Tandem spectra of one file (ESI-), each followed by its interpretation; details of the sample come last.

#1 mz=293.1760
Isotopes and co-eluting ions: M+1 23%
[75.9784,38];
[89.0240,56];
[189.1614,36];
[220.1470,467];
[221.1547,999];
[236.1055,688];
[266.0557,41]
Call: C17H25O4- fits the precursor and fragments; [M+CH3COO]- of C15H22O2. Structure not assigned. It comes off at 11 s. Energy setting: 30.
Annotated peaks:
- 89.0240 C3H5O3-
- 220.1470 C14H20O2-•
- 221.1547 C14H21O2-
- 236.1055 C13H16O4-•

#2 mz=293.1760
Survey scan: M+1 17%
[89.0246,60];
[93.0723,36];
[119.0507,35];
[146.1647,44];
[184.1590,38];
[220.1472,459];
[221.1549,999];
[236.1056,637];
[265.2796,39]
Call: The ion is best explained as C17H25O4-. It comes off at 16 s. Energy setting: 30.
Annotated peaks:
- 89.0246 C3H5O3-
- 220.1472 C14H20O2-•
- 221.1549 C14H21O2-
- 236.1056 C13H16O4-•

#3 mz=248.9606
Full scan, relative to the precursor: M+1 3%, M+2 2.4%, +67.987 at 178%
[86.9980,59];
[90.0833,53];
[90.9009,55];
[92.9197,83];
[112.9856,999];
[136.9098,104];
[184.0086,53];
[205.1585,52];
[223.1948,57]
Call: Not annotated. It comes off at 22 s. Energy setting: 30.

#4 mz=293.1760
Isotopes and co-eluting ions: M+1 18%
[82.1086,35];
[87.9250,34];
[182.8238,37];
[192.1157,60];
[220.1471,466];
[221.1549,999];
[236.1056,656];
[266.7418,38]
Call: Best formula C15H22O2 as [M+CH3COO]-; not identified further. It comes off at 25 s. Energy setting: 30.
Annotated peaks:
- 220.1471 C14H20O2-•
- 221.1549 C14H21O2-
- 236.1056 C13H16O4-•

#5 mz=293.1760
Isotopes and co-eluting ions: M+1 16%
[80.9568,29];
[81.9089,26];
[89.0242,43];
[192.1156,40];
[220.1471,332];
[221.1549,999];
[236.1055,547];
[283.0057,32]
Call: Level 4: C17H25O4-. It comes off at 31 s. Energy setting: 30.
Annotated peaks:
- 89.0242 C3H5O3-
- 220.1471 C14H20O2-•
- 221.1549 C14H21O2-
- 236.1055 C13H16O4-•

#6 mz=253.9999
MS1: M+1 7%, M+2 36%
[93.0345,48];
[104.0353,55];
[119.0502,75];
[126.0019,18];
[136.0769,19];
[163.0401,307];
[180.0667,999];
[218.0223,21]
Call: Unknown. It comes off at 39 s. Energy setting: 30.

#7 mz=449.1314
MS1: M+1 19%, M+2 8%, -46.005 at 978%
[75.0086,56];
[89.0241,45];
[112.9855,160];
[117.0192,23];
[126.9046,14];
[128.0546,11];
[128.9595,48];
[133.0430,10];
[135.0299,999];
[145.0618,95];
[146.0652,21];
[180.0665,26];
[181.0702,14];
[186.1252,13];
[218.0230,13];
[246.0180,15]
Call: The ion is C18H25O13-. Another ion of the same compound would help confirm this. Estimated probability 0.91. It comes off at 40 s. Energy setting: 30.
Annotated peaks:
- 75.0086 C2H3O3-
- 89.0241 C3H5O3-
- 135.0299 C4H7O5-

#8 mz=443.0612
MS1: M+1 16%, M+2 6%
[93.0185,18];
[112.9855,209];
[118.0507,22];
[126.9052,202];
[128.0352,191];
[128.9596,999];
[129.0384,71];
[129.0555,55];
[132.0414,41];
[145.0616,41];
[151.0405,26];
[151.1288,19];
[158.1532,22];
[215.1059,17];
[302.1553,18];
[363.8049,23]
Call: No confident match or formula. It comes off at 41 s. Energy setting: 30.

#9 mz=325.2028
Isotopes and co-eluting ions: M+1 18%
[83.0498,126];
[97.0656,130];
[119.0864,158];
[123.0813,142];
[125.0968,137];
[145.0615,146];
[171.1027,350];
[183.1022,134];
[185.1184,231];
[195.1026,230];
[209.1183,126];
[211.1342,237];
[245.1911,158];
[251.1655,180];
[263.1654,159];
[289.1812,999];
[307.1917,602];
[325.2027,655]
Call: The ion is C18H29O5-. Estimated probability 1.00. It comes off at 46 s. Energy setting: 30.
Annotated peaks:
- 83.0498 C5H7O-
- 97.0656 C6H9O-
- 119.0864 C9H11-
- 123.0813 C8H11O-
- 125.0968 C8H13O-
- 171.1027 C9H15O3-
- 183.1022 C10H15O3-
- 185.1184 C10H17O3-
- 195.1026 C11H15O3-
- 209.1183 C12H17O3-
- 211.1342 C12H19O3-
- 245.1911 C17H25O-
- 251.1655 C15H23O3-
- 263.1654 C16H23O3-
- 289.1812 C18H25O3-
- 307.1917 C18H27O4-
- 325.2027 C18H29O5- (precursor)

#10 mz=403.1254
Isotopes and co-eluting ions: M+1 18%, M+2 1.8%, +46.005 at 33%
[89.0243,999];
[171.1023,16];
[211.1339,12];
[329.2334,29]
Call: The ion is C17H23O11-. Estimated probability 0.93. It comes off at 47 s. Energy setting: 30.
Annotated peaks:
- 89.0243 C3H5O3-

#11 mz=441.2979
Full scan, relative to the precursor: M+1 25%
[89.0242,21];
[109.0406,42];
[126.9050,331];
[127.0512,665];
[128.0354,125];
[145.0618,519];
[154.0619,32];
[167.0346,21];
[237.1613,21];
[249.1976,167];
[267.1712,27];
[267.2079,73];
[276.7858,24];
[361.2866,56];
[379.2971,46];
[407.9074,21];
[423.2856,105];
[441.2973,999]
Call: C23H41N2O6-; most likely C23H42N2O6 as [M-H]-. No structure assigned. Class: Carboxylic acids and derivatives. Estimated probability 1.00. It comes off at 48 s. Energy setting: 30.
Annotated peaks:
- 109.0406 C5H5N2O-
- 127.0512 C5H7N2O2-
- 128.0354 C5H6NO3-
- 145.0618 C5H9N2O3-
- 249.1976 C15H25N2O-
- 267.2079 C15H27N2O2-
- 361.2866 C22H37N2O2-
- 379.2971 C22H39N2O3-
- 423.2856 C23H39N2O5-
- 441.2973 C23H41N2O6- (precursor)

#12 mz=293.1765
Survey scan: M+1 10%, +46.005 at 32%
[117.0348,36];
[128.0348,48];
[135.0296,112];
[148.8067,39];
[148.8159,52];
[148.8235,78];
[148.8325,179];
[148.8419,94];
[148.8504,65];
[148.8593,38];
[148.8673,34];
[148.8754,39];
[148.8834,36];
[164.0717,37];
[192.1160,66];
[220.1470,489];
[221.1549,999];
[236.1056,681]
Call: The ion is C17H25O4-. Another ion of the same compound would help confirm this. Estimated probability 0.94. It comes off at 49 s. Energy setting: 30.
Annotated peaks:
- 220.1470 C14H20O2-•
- 221.1549 C14H21O2-
- 236.1056 C13H16O4-•

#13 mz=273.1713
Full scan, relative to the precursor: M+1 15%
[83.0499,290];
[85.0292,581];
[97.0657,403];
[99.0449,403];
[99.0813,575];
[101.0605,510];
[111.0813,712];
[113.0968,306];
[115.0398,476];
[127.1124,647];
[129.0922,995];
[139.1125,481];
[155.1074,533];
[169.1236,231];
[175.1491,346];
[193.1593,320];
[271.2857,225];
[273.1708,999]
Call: C14H25O5-; most likely C14H26O5 as [M-H]-. No structure assigned. Estimated probability 0.98. It comes off at 51 s. Energy setting: 30.
Possible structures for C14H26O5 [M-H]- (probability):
- CCCCCC(O)C1CC(O)C(CCCC(=O)O)O1, p=21%
- CCCCCC1OC1CC(O)C(O)CCCC(=O)O (in silico), p=3%
- other, p=76%
Annotated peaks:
- 83.0499 C5H7O-
- 85.0292 C4H5O2-
- 97.0657 C6H9O-
- 99.0449 C5H7O2-
- 99.0813 C6H11O-
- 101.0605 C5H9O2-
- 111.0813 C7H11O-
- 113.0968 C7H13O-
- 115.0398 C5H7O3-
- 127.1124 C8H15O-
- 129.0922 C7H13O2-
- 139.1125 C9H15O-
- 155.1074 C9H15O2-
- 169.1236 C10H17O2-
- 175.1491 C13H19-
- 193.1593 C13H21O-
- 273.1708 C14H25O5- (precursor)

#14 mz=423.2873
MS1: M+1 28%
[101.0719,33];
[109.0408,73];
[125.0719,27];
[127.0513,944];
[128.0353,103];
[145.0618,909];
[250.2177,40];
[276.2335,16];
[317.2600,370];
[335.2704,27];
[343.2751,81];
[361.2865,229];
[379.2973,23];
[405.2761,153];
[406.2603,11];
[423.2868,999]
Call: C23H39N2O5-; most likely C23H40N2O5 as [M-H]-. No structure assigned. Class: Carboxylic acids and derivatives. Estimated probability 0.98. It comes off at 53 s. Energy setting: 30.
Annotated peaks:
- 109.0408 C5H5N2O-
- 127.0513 C5H7N2O2-
- 128.0353 C5H6NO3-
- 145.0618 C5H9N2O3-
- 250.2177 C16H28NO-
- 317.2600 C20H33N2O-
- 343.2751 C22H35N2O-
- 361.2865 C22H37N2O2-
- 405.2761 C23H37N2O4-
- 423.2868 C23H39N2O5- (precursor)

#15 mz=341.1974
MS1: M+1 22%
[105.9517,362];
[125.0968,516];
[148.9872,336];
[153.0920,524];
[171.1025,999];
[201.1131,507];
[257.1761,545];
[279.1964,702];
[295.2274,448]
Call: Best ion formula, uncertain: C18H29O6-. Estimated probability 0.74. It comes off at 54 s. Energy setting: 30.
Possible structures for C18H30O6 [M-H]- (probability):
- CCCCCCCC1(C(=O)O)OC(=O)CCCCCCCC(=O)O1, p=20%
- CC(C)CCCCC1(C(=O)O)OC(=O)CCCCCCCC(=O)O1, p=6%
- other, p=74%
Annotated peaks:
- 125.0968 C8H13O-
- 153.0920 C9H13O2-
- 171.1025 C9H15O3-
- 201.1131 C10H17O4-
- 257.1761 C14H25O4-
- 279.1964 C17H27O3-

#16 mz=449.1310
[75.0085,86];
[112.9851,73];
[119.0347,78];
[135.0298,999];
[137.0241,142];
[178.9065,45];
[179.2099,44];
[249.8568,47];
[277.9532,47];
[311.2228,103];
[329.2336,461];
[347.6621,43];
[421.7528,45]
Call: The ion is C18H25O13-. Another ion of the same compound would help confirm this. Estimated probability 0.91. It comes off at 54 s. Energy setting: 30.
Annotated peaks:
- 75.0085 C2H3O3-
- 119.0347 C4H7O4-
- 135.0298 C4H7O5-
- 137.0241 C7H5O3-

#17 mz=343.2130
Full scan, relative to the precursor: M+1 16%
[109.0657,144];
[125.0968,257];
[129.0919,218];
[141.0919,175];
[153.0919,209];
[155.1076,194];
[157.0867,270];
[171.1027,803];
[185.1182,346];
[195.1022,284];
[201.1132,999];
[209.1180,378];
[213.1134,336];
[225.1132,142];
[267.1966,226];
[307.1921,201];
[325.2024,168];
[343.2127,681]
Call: The ion is C18H31O6-. Class: Fatty Acyls. Estimated probability 1.00. It comes off at 55 s. Energy setting: 30.
Annotated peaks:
- 109.0657 C7H9O-
- 125.0968 C8H13O-
- 129.0919 C7H13O2-
- 141.0919 C8H13O2-
- 153.0919 C9H13O2-
- 155.1076 C9H15O2-
- 157.0867 C8H13O3-
- 171.1027 C9H15O3-
- 185.1182 C10H17O3-
- 195.1022 C11H15O3-
- 201.1132 C10H17O4-
- 209.1180 C12H17O3-
- 213.1134 C11H17O4-
- 225.1132 C12H17O4-
- 267.1966 C16H27O3-
- 307.1921 C18H27O4-
- 325.2024 C18H29O5-
- 343.2127 C18H31O6- (precursor)

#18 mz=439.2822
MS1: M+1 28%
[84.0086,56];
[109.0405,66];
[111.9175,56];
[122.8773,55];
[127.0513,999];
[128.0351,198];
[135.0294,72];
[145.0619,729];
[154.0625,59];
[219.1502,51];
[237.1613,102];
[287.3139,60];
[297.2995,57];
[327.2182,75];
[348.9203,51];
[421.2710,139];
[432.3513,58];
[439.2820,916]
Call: C23H39N2O6-; most likely C23H40N2O6 as [M-H]-. No structure assigned. Class: Carboxylic acids and derivatives. Estimated probability 0.96. It comes off at 55 s. Energy setting: 30.
Annotated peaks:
- 84.0086 C3H2NO2-
- 109.0405 C5H5N2O-
- 127.0513 C5H7N2O2-
- 128.0351 C5H6NO3-
- 135.0294 C4H7O5-
- 145.0619 C5H9N2O3-
- 219.1502 C13H19N2O-
- 237.1613 C13H21N2O2-
- 327.2182 C18H31O5-
- 421.2710 C23H37N2O5-
- 439.2820 C23H39N2O6- (precursor)

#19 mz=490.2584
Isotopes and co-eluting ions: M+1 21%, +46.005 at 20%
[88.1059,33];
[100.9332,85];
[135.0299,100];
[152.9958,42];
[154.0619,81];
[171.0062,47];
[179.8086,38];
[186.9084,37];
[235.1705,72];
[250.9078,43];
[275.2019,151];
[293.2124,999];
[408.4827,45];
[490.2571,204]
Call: The ion is C23H41NO8P-. Class: Glycerophospholipids. Estimated probability 1.00. It comes off at 56 s. Energy setting: 30.
Annotated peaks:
- 135.0299 C4H7O5-
- 152.9958 C3H6O5P-
- 171.0062 C3H8O6P-
- 235.1705 C15H23O2-
- 275.2019 C18H27O2-
- 293.2124 C18H29O3-
- 490.2571 C23H41NO8P- (precursor)

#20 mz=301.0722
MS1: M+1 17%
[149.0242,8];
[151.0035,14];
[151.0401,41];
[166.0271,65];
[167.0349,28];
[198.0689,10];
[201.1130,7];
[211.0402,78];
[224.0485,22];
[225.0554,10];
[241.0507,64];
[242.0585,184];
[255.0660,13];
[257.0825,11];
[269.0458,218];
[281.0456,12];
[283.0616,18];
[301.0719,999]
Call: The ion is C16H13O6-. Estimated probability 1.00. It comes off at 56 s. Energy setting: 30.
Annotated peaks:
- 151.0401 C8H7O3-
- 166.0271 C8H6O4-•
- 167.0349 C8H7O4-
- 211.0402 C13H7O3-
- 224.0485 C14H8O3-•
- 225.0554 C14H9O3-
- 241.0507 C14H9O4-
- 242.0585 C14H10O4-•
- 255.0660 C15H11O4-
- 257.0825 C15H13O4-
- 269.0458 C15H9O5-
- 283.0616 C16H11O5-
- 301.0719 C16H13O6- (precursor)

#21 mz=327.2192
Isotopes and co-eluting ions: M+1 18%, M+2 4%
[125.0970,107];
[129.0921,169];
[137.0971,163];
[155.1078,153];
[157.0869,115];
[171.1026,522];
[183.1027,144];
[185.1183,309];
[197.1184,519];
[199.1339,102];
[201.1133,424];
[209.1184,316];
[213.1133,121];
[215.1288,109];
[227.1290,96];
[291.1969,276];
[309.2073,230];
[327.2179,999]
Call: The ion is C18H31O5-. Estimated probability 1.00. It comes off at 59 s. Energy setting: 30.
Annotated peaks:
- 125.0970 C8H13O-
- 129.0921 C7H13O2-
- 137.0971 C9H13O-
- 155.1078 C9H15O2-
- 157.0869 C8H13O3-
- 171.1026 C9H15O3-
- 183.1027 C10H15O3-
- 185.1183 C10H17O3-
- 197.1184 C11H17O3-
- 199.1339 C11H19O3-
- 201.1133 C10H17O4-
- 209.1184 C12H17O3-
- 213.1133 C11H17O4-
- 215.1288 C11H19O4-
- 227.1290 C12H19O4-
- 291.1969 C18H27O3-
- 309.2073 C18H29O4-
- 327.2179 C18H31O5- (precursor)

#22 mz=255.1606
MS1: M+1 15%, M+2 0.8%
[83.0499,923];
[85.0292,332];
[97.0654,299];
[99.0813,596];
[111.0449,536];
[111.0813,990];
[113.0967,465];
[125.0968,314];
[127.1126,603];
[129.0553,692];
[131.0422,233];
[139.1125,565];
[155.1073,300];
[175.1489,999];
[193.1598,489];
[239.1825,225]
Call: C14H23O4-; most likely C14H24O4 as [M-H]-. No structure assigned. Estimated probability 0.98. It comes off at 59 s. Energy setting: 30.
Annotated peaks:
- 83.0499 C5H7O-
- 85.0292 C4H5O2-
- 97.0654 C6H9O-
- 99.0813 C6H11O-
- 111.0449 C6H7O2-
- 111.0813 C7H11O-
- 113.0967 C7H13O-
- 125.0968 C8H13O-
- 127.1126 C8H15O-
- 129.0553 C6H9O3-
- 139.1125 C9H15O-
- 155.1073 C9H15O2-
- 175.1489 C13H19-
- 193.1598 C13H21O-

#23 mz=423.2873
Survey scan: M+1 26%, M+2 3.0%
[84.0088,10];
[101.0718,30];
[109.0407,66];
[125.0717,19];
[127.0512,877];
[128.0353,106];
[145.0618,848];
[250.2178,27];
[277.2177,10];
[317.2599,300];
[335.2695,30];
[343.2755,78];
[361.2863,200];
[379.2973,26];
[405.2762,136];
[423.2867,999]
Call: The ion is C23H39N2O5-. Class: Carboxylic acids and derivatives. Estimated probability 1.00. It comes off at 60 s. Energy setting: 30.
Annotated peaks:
- 109.0407 C5H5N2O-
- 127.0512 C5H7N2O2-
- 128.0353 C5H6NO3-
- 145.0618 C5H9N2O3-
- 317.2599 C20H33N2O-
- 343.2755 C22H35N2O-
- 361.2863 C22H37N2O2-
- 405.2762 C23H37N2O4-
- 423.2867 C23H39N2O5- (precursor)

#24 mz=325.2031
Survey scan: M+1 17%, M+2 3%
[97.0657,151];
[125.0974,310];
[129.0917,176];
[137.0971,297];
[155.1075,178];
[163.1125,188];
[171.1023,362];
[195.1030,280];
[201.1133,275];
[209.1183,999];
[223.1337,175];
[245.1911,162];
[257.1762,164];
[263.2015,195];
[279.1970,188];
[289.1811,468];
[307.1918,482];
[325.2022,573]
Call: The ion is C18H29O5-. Estimated probability 1.00. It comes off at 60 s. Energy setting: 30.
Annotated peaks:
- 97.0657 C6H9O-
- 125.0974 C8H13O-
- 129.0917 C7H13O2-
- 137.0971 C9H13O-
- 155.1075 C9H15O2-
- 163.1125 C11H15O-
- 171.1023 C9H15O3-
- 195.1030 C11H15O3-
- 201.1133 C10H17O4-
- 209.1183 C12H17O3-
- 223.1337 C13H19O3-
- 245.1911 C17H25O-
- 257.1762 C14H25O4-
- 263.2015 C17H27O2-
- 279.1970 C17H27O3-
- 289.1811 C18H25O3-
- 307.1918 C18H27O4-
- 325.2022 C18H29O5- (precursor)

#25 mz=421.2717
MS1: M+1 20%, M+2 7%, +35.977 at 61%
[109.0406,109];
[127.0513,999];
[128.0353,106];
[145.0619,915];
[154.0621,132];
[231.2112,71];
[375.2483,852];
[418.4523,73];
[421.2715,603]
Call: C23H37N2O5-; most likely C23H38N2O5 as [M-H]-. No structure assigned. Class: Carboxylic acids and derivatives. Estimated probability 0.96. It comes off at 61 s. Energy setting: 30.
Annotated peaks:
- 109.0406 C5H5N2O-
- 127.0513 C5H7N2O2-
- 128.0353 C5H6NO3-
- 145.0619 C5H9N2O3-
- 231.2112 C17H27-
- 421.2715 C23H37N2O5- (precursor)

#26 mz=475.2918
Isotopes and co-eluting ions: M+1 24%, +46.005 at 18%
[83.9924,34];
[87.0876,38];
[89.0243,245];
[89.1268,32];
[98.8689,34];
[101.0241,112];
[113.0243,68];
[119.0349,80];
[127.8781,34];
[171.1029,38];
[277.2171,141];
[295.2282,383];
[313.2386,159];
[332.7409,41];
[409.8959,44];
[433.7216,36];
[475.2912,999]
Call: C24H43O9-; most likely C24H44O9 as [M-H]-. No structure assigned. Class: Fatty Acyls. Estimated probability 0.97. It comes off at 62 s. Energy setting: 30.
Possible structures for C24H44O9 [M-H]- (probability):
- CCCCCC=CCC(OC1OC(CO)C(O)C(O)C1O)C(O)CCCCCCCC(=O)O (in silico), p=7%
- CCCCCC=CCC(O)C(CCCCCCCC(=O)O)OC1OC(CO)C(O)C(O)C1O (in silico), p=3%
- other, p=90%
Annotated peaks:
- 89.0243 C3H5O3-
- 101.0241 C4H5O3-
- 113.0243 C5H5O3-
- 119.0349 C4H7O4-
- 171.1029 C9H15O3-
- 277.2171 C18H29O2-
- 295.2282 C18H31O3-
- 313.2386 C18H33O4-
- 475.2912 C24H43O9- (precursor)

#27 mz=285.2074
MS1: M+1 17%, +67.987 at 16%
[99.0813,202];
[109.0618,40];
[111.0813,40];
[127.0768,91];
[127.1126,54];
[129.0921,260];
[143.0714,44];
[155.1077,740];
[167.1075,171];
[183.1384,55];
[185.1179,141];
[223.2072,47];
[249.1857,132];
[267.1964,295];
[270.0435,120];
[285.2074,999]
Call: The ion is C16H29O4-. Estimated probability 1.00. It comes off at 62 s. Energy setting: 30.
Annotated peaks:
- 99.0813 C6H11O-
- 111.0813 C7H11O-
- 127.0768 C7H11O2-
- 127.1126 C8H15O-
- 129.0921 C7H13O2-
- 143.0714 C7H11O3-
- 155.1077 C9H15O2-
- 167.1075 C10H15O2-
- 183.1384 C11H19O2-
- 185.1179 C10H17O3-
- 223.2072 C15H27O-
- 249.1857 C16H25O2-
- 267.1964 C16H27O3-
- 285.2074 C16H29O4- (precursor)

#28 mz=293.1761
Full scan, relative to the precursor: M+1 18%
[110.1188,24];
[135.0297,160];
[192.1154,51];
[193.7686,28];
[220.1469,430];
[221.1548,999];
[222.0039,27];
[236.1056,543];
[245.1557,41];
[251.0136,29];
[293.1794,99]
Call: The ion is best explained as C17H25O4-. It comes off at 62 s. Energy setting: 30.
Annotated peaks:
- 220.1469 C14H20O2-•
- 221.1548 C14H21O2-
- 236.1056 C13H16O4-•
- 245.1557 C16H21O2-
- 293.1794 C17H25O4- (precursor)

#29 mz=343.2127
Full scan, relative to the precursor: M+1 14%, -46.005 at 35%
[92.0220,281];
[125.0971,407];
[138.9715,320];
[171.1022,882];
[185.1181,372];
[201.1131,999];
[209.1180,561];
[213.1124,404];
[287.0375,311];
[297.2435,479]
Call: The ion is C18H31O6-. Class: Fatty Acyls. Estimated probability 1.00. It comes off at 63 s. Energy setting: 30.
Annotated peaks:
- 125.0971 C8H13O-
- 171.1022 C9H15O3-
- 185.1181 C10H17O3-
- 201.1131 C10H17O4-
- 209.1180 C12H17O3-
- 213.1124 C11H17O4-

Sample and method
Species: Helicoverpa armigera
Instrument: Thermo Fusion Tribrid Orbitrap
Preparation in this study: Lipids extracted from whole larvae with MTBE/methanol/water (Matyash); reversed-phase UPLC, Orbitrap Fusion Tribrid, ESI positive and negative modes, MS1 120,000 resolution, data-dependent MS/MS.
Material: whole larvae
Method: negative mode
Medium: artificial diet
Time: mid response (12-24 h)
Treatment: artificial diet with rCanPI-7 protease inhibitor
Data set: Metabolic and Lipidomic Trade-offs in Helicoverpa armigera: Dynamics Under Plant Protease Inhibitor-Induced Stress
